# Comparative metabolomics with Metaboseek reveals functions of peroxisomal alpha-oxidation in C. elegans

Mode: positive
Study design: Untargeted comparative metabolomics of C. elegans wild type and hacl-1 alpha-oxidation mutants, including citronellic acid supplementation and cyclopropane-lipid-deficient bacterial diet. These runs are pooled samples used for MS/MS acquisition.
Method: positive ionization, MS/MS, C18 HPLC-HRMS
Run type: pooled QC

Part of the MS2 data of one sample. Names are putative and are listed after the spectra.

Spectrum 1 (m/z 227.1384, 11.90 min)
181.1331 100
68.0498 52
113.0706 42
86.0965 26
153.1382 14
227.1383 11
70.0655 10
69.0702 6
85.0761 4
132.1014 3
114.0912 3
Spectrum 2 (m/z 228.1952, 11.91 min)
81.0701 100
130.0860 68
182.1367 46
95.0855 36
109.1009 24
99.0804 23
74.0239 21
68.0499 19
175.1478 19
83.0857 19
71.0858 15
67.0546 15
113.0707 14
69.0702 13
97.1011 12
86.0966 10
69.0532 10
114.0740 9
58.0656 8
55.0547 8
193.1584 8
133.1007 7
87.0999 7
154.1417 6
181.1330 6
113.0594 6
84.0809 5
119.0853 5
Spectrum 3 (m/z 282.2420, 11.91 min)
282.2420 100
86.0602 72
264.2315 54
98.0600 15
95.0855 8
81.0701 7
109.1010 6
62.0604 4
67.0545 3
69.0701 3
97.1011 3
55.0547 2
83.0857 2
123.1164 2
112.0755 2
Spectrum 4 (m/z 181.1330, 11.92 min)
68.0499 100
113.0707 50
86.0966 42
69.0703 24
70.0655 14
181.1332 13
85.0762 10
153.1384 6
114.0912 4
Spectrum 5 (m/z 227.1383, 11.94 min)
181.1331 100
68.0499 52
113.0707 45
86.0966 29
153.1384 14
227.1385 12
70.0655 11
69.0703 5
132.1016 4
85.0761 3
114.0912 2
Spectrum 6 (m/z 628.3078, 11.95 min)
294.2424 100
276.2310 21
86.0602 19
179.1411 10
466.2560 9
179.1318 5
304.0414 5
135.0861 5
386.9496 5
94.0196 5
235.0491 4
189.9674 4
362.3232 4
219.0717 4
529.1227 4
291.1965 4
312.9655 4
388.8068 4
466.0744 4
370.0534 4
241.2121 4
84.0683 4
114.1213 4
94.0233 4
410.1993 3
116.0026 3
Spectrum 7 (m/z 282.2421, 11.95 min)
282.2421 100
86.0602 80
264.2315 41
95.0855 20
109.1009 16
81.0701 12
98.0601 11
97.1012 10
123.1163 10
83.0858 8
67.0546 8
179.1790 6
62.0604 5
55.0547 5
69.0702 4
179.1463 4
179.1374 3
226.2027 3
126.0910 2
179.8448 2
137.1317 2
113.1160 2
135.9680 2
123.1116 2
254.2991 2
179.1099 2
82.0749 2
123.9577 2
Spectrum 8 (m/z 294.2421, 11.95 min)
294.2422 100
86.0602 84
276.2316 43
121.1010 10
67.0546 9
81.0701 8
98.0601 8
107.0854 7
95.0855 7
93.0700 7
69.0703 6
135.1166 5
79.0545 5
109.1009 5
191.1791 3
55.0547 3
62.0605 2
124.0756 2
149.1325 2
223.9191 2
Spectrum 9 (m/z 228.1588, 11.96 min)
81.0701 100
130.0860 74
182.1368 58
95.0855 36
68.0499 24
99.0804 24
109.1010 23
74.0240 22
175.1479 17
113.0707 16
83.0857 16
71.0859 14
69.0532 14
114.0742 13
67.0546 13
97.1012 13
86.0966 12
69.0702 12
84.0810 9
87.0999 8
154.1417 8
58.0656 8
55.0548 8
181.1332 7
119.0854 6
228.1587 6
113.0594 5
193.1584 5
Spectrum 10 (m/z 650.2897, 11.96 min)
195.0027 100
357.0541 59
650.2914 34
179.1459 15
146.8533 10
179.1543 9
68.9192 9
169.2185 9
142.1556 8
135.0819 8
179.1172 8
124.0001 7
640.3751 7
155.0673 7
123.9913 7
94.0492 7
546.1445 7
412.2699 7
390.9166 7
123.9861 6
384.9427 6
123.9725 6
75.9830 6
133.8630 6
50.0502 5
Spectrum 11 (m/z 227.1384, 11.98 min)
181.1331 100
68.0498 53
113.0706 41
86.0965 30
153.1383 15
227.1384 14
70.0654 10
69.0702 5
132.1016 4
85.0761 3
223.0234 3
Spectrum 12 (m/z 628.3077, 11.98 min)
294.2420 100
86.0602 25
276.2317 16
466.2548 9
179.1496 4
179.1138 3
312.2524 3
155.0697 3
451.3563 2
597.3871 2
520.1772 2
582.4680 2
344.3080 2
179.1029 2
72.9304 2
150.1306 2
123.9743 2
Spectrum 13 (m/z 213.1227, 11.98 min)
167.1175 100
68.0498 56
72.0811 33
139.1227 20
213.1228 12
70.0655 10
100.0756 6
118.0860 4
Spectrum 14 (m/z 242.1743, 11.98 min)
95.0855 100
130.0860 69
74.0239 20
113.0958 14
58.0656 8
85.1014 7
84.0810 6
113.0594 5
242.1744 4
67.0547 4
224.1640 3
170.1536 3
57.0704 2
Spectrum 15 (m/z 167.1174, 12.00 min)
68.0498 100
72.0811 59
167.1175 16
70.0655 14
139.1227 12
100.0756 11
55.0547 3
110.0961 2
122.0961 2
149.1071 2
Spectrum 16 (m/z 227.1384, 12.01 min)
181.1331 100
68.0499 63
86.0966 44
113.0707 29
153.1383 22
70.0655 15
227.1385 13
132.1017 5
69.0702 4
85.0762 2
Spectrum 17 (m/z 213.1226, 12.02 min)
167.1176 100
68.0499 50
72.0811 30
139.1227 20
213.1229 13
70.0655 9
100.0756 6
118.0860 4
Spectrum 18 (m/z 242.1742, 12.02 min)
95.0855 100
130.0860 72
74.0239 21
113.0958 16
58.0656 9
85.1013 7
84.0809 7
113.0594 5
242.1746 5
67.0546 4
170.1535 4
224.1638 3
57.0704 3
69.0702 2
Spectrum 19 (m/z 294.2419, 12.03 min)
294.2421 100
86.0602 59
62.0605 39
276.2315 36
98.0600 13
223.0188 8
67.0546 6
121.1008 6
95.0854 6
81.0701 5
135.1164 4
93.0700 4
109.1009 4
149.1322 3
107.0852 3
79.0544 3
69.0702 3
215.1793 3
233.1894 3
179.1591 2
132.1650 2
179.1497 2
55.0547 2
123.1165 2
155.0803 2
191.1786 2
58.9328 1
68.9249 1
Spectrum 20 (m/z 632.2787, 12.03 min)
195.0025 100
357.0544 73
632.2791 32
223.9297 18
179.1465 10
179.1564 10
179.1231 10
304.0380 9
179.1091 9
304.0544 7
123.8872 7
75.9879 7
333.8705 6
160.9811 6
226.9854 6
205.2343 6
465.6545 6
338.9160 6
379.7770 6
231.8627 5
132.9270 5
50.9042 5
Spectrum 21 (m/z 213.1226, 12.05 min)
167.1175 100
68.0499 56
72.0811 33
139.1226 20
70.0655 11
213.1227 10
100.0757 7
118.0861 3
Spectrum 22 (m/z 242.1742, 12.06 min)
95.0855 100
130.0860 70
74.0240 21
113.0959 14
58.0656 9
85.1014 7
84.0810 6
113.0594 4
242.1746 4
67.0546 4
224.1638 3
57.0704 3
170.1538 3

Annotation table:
1 (227.1384): Ion C11H19N2O3+, likely [M+H]+ of C11H18N2O3; structure open. Likely class: Carboxylic acids and derivatives.
2 (228.1952): Composition C13H26NO2+; not identified further.
3 (282.2420): Composition C17H32NO2+; not identified further.
4 (181.1330): Composition C10H17N2O+; not identified further.
5 (227.1383): Ion C11H19N2O3+, likely [M+H]+ of C11H18N2O3; structure open. Likely class: Carboxylic acids and derivatives.
6 (628.3078): Unassigned.
7 (282.2421): Fragment formulas: 264.2315 C17H30NO+, 86.0602 C4H8NO+. Composition C17H32NO2+; not identified further.
8 (294.2421): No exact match. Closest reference: FA 14:1 amide of threonine ([M+H]+ 328.2482), shifted by -34.0055 (-H2O2). Likely C18H31NO2, observed as [M+H]+. The formula is firmer than the structure. Co-elutes with 6, which gives this ion as a fragment: possibly formed in the source.
9 (228.1588): Composition C12H22NO3+; not identified further.
10 (650.2897): Unassigned.
11 (227.1384): Assigned ions: 181.1331 C10H17N2O+, 68.0498 C4H6N+. Ion C11H19N2O3+, likely [M+H]+ of C11H18N2O3; structure open. Likely class: Carboxylic acids and derivatives.
12 (628.3077): No confident match or formula.
13 (213.1227): Assigned ions: 167.1175 C9H15N2O+, 68.0498 C4H6N+. Ion C10H17N2O3+, likely [M+H]+ of C10H16N2O3; structure open. Likely class: Carboxylic acids and derivatives.
Ranked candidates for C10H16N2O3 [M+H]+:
  CC(C)C(NC(=O)C1CCC=N1)C(=O)O (in silico): 0.14
  something else: 0.86
14 (242.1743): Ion C13H24NO3+, likely [M+H]+ of C13H23NO3; structure open. Likely class: Carboxylic acids and derivatives.
15 (167.1174): Composition C9H15N2O+; not identified further. May be an in-source fragment of 13.
16 (227.1384): Ion C11H19N2O3+, likely [M+H]+ of C11H18N2O3; structure open. Likely class: Carboxylic acids and derivatives.
17 (213.1226): Peaks explained: 167.1176 C9H15N2O+, 72.0811 C4H10N+, 68.0499 C4H6N+. Composition C10H17N2O3+; not identified further. Likely class: Carboxylic acids and derivatives.
18 (242.1742): Fragments: 130.0860 C6H12NO2+, 113.0958 C7H13O+, 95.0855 C7H11+, 74.0239 C2H4NO2+. Composition C13H24NO3+; not identified further. Likely class: Carboxylic acids and derivatives.
19 (294.2419): [M+H]+ of NAE 16:3, C18H31NO2 (rule-based lipid annotation).
20 (632.2787): Unassigned.
21 (213.1226): Ion C10H17N2O3+, likely [M+H]+ of C10H16N2O3; structure open. Likely class: Carboxylic acids and derivatives.
Ranked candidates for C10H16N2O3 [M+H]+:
  CC(C)C(NC(=O)C1CCC=N1)C(=O)O (in silico): 0.14
  something else: 0.86
22 (242.1742): Composition C13H24NO3+; not identified further. Likely class: Carboxylic acids and derivatives.
